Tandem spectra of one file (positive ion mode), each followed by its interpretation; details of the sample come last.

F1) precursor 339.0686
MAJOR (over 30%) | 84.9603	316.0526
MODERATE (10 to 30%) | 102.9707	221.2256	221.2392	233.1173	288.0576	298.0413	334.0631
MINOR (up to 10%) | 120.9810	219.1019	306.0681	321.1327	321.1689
Not annotated. tR 913 s.

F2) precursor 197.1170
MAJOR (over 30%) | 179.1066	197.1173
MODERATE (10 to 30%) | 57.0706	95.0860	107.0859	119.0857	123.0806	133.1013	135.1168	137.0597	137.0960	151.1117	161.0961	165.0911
Ion formula C11H17O3+; adduct and structure open. Likely class: Benzofurans. tR 880 s.
Peak formulas, by exact mass: 197.1173: precursor | 179.1066: C11H15O2+ | 165.0911: C10H13O2+ | 161.0961: C11H13O+ | 151.1117: C10H15O+ | 137.0960: C9H13O+ | 137.0597: C8H9O2+ | 135.1168: C10H15+ | 133.1013: C10H13+ | 123.0806: C8H11O+ | 119.0857: C9H11+ | 107.0859: C8H11+ | 95.0860: C7H11+ | 57.0706: C4H9+

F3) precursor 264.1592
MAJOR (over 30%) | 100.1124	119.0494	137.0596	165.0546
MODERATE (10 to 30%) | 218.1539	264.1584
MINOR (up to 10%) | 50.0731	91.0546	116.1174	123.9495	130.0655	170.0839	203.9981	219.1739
C15H22NO3+; most likely C15H21NO3 as [M+H]+. No structure assigned. tR 841 s.
Chance of each structure for C15H21NO3 [M+H]+: 2-(cyclohexylamino)-2-(4-hydroxyphenyl)propanoic acid, CC(NC1CCCCC1)(C(=O)O)c1ccc(O)cc1, p=0.21 | other, p=0.79
Peak formulas, by exact mass: 264.1584: precursor | 218.1539: C14H20NO+ | 165.0546: C9H9O3+ | 137.0596: C8H9O2+ | 130.0655: C9H8N+ | 119.0494: C8H7O+ | 100.1124: C6H14N+ | 91.0546: C7H7+

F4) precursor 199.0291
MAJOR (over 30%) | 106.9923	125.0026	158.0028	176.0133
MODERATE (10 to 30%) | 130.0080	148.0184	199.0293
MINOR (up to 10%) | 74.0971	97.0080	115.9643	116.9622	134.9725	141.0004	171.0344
Unassigned. tR 857 s.

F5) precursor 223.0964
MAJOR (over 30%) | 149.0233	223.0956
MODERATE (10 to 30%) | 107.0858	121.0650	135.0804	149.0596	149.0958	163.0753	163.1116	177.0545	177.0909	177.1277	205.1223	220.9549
Ion formula C12H15O4+; adduct and structure open. tR 923 s.
Peak formulas, by exact mass: 223.0956: precursor | 177.0909: C11H13O2+ | 177.0545: C10H9O3+ | 163.0753: C10H11O2+ | 149.0958: C10H13O+ | 149.0596: C9H9O2+ | 149.0233: C8H5O3+ | 135.0804: C9H11O+ | 121.0650: C8H9O+ | 107.0858: C8H11+

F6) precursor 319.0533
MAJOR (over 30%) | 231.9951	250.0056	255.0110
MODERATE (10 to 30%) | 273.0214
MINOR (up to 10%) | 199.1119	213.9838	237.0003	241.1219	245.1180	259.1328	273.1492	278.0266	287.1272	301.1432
Unassigned. tR 876 s.

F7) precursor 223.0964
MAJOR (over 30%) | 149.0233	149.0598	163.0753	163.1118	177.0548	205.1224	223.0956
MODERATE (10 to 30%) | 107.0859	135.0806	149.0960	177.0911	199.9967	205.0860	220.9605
Ion formula C12H15O4+; adduct and structure open. tR 883 s.
Peak formulas, by exact mass: 223.0956: precursor | 205.0860: C12H13O3+ | 177.0911: C11H13O2+ | 177.0548: C10H9O3+ | 163.0753: C10H11O2+ | 149.0960: C10H13O+ | 149.0598: C9H9O2+ | 149.0233: C8H5O3+ | 135.0806: C9H11O+ | 107.0859: C8H11+

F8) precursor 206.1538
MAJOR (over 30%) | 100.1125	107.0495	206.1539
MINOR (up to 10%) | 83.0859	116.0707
C13H20NO+; most likely C13H19NO as [M+H]+. No structure assigned. Likely class: Phenols. tR 843 s.
Chance of each structure for C13H19NO [M+H]+: 2-[(cyclohexylamino)methyl]phenol, Oc1ccccc1CNC1CCCCC1, p=0.46 | other, p=0.54
Peak formulas, by exact mass: 206.1539: precursor | 107.0495: C7H7O+ | 100.1125: C6H14N+

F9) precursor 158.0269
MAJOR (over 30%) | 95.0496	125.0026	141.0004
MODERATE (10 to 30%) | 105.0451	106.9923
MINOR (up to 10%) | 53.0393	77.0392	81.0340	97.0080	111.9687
Ion formula C6H8NO2S+; adduct and structure open. Likely class: Benzene and substituted derivatives. tR 914 s.
Peak formulas, by exact mass: 141.0004: C6H5O2S+ | 95.0496: C6H7O+ | 77.0392: C6H5+ | 53.0393: C4H5+

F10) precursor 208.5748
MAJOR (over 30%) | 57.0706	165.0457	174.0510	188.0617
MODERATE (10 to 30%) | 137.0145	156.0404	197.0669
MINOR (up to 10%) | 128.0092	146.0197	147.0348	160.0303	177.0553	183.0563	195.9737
No annotation. tR 859 s.

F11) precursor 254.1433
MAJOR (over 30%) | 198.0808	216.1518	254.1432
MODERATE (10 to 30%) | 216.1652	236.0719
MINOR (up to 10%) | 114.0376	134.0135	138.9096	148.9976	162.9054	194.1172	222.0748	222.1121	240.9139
Best structure, with high confidence: Irgarol, CSc1nc(NC2CC2)nc(NC(C)(C)C)n1 (C11H19N5S, [M+H]+). tR 913 s.
Chance of each structure for C11H19N5S [M+H]+: Irgarol, CSc1nc(NC2CC2)nc(NC(C)(C)C)n1, p=1.00 | other, p=0.00
Peak formulas, by exact mass: 254.1432: precursor | 198.0808: C7H12N5S+ (*Nc1nc(NC2CC2)nc(SC)n1)

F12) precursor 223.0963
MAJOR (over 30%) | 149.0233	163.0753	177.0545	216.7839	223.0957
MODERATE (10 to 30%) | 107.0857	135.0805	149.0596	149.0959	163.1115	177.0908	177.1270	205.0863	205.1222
C12H15O4+; most likely C12H14O4 as [M+H]+. No structure assigned. tR 895 s.
Chance of each structure for C12H14O4 [M+H]+: Diethyl phthalate, CCOC(=O)c1ccccc1C(=O)OCC, p=0.16 | other, p=0.84
Peak formulas, by exact mass: 223.0957: precursor | 205.0863: C12H13O3+ | 177.0908: C11H13O2+ | 177.0545: C10H9O3+ | 163.0753: C10H11O2+ | 149.0959: C10H13O+ | 149.0596: C9H9O2+ | 149.0233: C8H5O3+ | 135.0805: C9H11O+ | 107.0857: C8H11+

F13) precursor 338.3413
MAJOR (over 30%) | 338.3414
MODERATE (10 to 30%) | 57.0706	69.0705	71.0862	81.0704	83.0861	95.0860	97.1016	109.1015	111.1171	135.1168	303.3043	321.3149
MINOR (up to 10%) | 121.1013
Lipid FA 22:1 amide (C22H43NO, [M+H]+), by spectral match. tR 846 s.
Peak formulas, by exact mass: 338.3414: precursor | 321.3149: C22H41O+ | 303.3043: C22H39+ | 135.1168: C10H15+ | 121.1013: C9H13+ | 111.1171: C8H15+ | 109.1015: C8H13+ | 97.1016: C7H13+ | 95.0860: C7H11+ | 83.0861: C6H11+ | 81.0704: C6H9+ | 71.0862: C5H11+ | 69.0705: C5H9+ | 57.0706: C4H9+

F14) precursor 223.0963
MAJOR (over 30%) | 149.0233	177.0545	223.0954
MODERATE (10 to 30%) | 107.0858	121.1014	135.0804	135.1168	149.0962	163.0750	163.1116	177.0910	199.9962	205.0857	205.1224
Ion formula C12H15O4+; adduct and structure open. tR 916 s.
Peak formulas, by exact mass: 223.0954: precursor | 205.0857: C12H13O3+ | 177.0910: C11H13O2+ | 177.0545: C10H9O3+ | 163.0750: C10H11O2+ | 149.0962: C10H13O+ | 149.0233: C8H5O3+ | 135.1168: C10H15+ | 135.0804: C9H11O+ | 121.1014: C9H13+ | 107.0858: C8H11+

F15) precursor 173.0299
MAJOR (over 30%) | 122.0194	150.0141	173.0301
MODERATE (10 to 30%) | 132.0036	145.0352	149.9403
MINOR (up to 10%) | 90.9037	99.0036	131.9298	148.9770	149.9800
Unknown. tR 857 s.

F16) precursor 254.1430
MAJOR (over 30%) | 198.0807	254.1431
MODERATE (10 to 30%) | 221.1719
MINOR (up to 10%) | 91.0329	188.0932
Best structure, with high confidence: Irgarol, CSc1nc(NC2CC2)nc(NC(C)(C)C)n1 (C11H19N5S, [M+H]+). Likely class: Triazines. tR 874 s.
Chance of each structure for C11H19N5S [M+H]+: Irgarol, CSc1nc(NC2CC2)nc(NC(C)(C)C)n1, p=0.92 | other, p=0.08
Peak formulas, by exact mass: 254.1431: precursor | 198.0807: C7H12N5S+ (*Nc1nc(NC2CC2)nc(SC)n1)

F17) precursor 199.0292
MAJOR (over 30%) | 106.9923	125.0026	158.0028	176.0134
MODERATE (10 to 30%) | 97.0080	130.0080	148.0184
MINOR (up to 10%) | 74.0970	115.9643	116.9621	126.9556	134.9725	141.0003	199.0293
No annotation. tR 863 s.

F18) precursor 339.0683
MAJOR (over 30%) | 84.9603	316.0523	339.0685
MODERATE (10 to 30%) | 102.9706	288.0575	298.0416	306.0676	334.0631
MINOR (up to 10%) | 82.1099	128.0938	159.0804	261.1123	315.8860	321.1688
Unknown. tR 864 s.

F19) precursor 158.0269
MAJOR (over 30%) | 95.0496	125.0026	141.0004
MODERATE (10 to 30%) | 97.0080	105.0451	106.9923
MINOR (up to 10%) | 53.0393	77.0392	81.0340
Ion formula C6H8NO2S+; adduct and structure open. Likely class: Benzene and substituted derivatives. tR 919 s.
Peak formulas, by exact mass: 141.0004: C6H5O2S+ | 95.0496: C6H7O+ | 77.0392: C6H5+ | 53.0393: C4H5+

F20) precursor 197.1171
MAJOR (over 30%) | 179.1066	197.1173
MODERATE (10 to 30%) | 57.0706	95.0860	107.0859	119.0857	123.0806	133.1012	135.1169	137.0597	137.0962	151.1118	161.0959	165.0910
Ion formula C11H17O3+; adduct and structure open. Likely class: Benzofurans. tR 894 s.
Peak formulas, by exact mass: 197.1173: precursor | 179.1066: C11H15O2+ | 165.0910: C10H13O2+ | 161.0959: C11H13O+ | 151.1118: C10H15O+ | 137.0962: C9H13O+ | 137.0597: C8H9O2+ | 135.1169: C10H15+ | 133.1012: C10H13+ | 123.0806: C8H11O+ | 119.0857: C9H11+ | 107.0859: C8H11+ | 95.0860: C7H11+ | 57.0706: C4H9+

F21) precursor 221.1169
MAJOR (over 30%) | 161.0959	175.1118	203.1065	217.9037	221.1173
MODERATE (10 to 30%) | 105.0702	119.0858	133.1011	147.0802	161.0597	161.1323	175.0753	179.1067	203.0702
Ion formula C13H17O3+; adduct and structure open. tR 904 s.
Peak formulas, by exact mass: 221.1173: precursor | 203.1065: C13H15O2+ | 179.1067: C11H15O2+ | 175.1118: C12H15O+ | 175.0753: C11H11O2+ | 161.0959: C11H13O+ | 161.0597: C10H9O2+ | 147.0802: C10H11O+ | 133.1011: C10H13+ | 119.0858: C9H11+ | 105.0702: C8H9+

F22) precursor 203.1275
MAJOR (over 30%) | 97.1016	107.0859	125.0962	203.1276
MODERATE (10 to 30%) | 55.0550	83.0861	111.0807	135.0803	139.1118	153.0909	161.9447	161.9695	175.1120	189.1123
Ion formula C10H19O4+; adduct and structure open. May be an in-source fragment. tR 913 s.
Peak formulas, by exact mass: 203.1276: precursor | 189.1123: C9H17O4+ | 153.0909: C9H13O2+ | 139.1118: C9H15O+ | 135.0803: C9H11O+ | 125.0962: C8H13O+ | 111.0807: C7H11O+ | 107.0859: C8H11+ | 97.1016: C7H13+ | 83.0861: C6H11+ | 55.0550: C4H7+

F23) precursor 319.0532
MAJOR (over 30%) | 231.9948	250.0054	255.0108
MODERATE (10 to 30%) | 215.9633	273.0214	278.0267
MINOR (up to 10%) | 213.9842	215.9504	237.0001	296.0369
No annotation. tR 864 s.

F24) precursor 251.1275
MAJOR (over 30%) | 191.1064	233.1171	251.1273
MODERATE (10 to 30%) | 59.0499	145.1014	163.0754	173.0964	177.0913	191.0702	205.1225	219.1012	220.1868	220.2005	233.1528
Ion formula C14H19O4+; adduct and structure open. tR 889 s.
Peak formulas, by exact mass: 251.1273: precursor | 233.1171: C14H17O3+ | 219.1012: C13H15O3+ | 205.1225: C13H17O2+ | 191.1064: C12H15O2+ | 191.0702: C11H11O3+ | 177.0913: C11H13O2+ | 173.0964: C12H13O+ | 163.0754: C10H11O2+ | 145.1014: C11H13+ | 59.0499: C3H7O+

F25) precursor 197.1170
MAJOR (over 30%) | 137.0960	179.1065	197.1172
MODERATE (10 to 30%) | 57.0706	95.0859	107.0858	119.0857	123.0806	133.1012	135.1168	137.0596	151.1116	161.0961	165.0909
Ion formula C11H17O3+; adduct and structure open. Likely class: Benzofurans. tR 904 s.
Peak formulas, by exact mass: 197.1172: precursor | 179.1065: C11H15O2+ | 165.0909: C10H13O2+ | 161.0961: C11H13O+ | 151.1116: C10H15O+ | 137.0960: C9H13O+ | 137.0596: C8H9O2+ | 135.1168: C10H15+ | 133.1012: C10H13+ | 123.0806: C8H11O+ | 119.0857: C9H11+ | 107.0858: C8H11+ | 95.0859: C7H11+ | 57.0706: C4H9+

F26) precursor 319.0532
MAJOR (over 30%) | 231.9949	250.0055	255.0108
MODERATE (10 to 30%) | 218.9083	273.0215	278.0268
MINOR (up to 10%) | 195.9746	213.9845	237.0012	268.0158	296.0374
No confident match or formula. tR 858 s.

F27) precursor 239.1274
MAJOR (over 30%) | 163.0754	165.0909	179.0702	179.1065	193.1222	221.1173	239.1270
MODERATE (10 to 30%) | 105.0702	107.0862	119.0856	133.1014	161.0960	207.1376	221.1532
C13H19O4+; most likely C13H18O4 as [M+H]+. No structure assigned. tR 881 s.
Peak formulas, by exact mass: 239.1270: precursor | 221.1173: C13H17O3+ | 193.1222: C12H17O2+ | 179.1065: C11H15O2+ | 179.0702: C10H11O3+ | 165.0909: C10H13O2+ | 163.0754: C10H11O2+ | 161.0960: C11H13O+ | 133.1014: C10H13+ | 119.0856: C9H11+ | 107.0862: C8H11+ | 105.0702: C8H9+

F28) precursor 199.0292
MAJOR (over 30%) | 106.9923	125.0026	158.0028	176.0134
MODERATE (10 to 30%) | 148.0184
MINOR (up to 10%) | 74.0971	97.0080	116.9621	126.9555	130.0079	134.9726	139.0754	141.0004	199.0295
Unassigned. tR 869 s.

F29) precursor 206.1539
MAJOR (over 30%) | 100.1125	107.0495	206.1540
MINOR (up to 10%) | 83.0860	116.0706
C13H20NO+; most likely C13H19NO as [M+H]+. No structure assigned. Likely class: Phenols. tR 849 s.
Chance of each structure for C13H19NO [M+H]+: 2-[(cyclohexylamino)methyl]phenol, Oc1ccccc1CNC1CCCCC1, p=0.46 | other, p=0.54
Peak formulas, by exact mass: 206.1540: precursor | 107.0495: C7H7O+ | 100.1125: C6H14N+

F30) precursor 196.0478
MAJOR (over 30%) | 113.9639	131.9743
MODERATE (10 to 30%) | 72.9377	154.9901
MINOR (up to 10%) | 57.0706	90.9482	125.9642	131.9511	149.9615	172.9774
No confident match or formula. tR 868 s.

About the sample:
Source given for the study: environmental samples
Extract: PPL solid-phase extraction
Method: laboratory 8
Material: algae extract 5% in marine DOM
Dataset: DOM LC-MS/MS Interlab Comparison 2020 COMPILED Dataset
